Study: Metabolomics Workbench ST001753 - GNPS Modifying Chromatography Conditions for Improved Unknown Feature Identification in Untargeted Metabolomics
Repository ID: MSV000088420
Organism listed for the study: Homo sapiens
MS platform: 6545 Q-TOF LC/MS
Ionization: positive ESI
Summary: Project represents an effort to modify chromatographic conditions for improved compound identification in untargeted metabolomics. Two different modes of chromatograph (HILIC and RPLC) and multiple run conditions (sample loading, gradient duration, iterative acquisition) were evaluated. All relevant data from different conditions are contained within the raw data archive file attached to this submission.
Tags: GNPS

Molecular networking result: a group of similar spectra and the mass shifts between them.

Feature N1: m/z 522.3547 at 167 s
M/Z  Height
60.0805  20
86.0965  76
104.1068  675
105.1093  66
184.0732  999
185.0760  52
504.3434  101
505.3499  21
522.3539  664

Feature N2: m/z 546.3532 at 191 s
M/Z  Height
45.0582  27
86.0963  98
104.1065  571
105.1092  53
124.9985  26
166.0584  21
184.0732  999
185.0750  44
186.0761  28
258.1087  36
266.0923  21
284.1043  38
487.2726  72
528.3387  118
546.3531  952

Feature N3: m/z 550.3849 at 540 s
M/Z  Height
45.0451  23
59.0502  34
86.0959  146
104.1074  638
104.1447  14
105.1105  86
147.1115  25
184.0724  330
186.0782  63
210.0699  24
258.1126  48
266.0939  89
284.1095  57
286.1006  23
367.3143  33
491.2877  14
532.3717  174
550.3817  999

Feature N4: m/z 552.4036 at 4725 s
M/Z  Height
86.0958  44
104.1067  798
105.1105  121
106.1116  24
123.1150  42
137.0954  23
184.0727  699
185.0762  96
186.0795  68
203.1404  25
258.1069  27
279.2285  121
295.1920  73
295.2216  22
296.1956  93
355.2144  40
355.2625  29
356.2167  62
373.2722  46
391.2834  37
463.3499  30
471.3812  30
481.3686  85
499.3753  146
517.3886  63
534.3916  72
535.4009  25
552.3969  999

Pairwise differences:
N2 vs N1: delta m/z 23.9985, +C2
N3 vs N1: delta m/z 28.0302, +C2H4
N4 vs N1: delta m/z 30.0489, +C2H6

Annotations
N1: Lipid: LPC 18:1 (C26H52NO7P, [M+H]+).
N2: [M+H]+ of LPC 20:3, C28H52NO7P (rule-based lipid annotation).
N3: [M+H]+ of LPC 20:1, C28H56NO7P (rule-based lipid annotation).
N4: [M+H]+ of LPC 20:0, C28H58NO7P (rule-based lipid annotation). The spectrum gives chain length, not branching or attachment site.
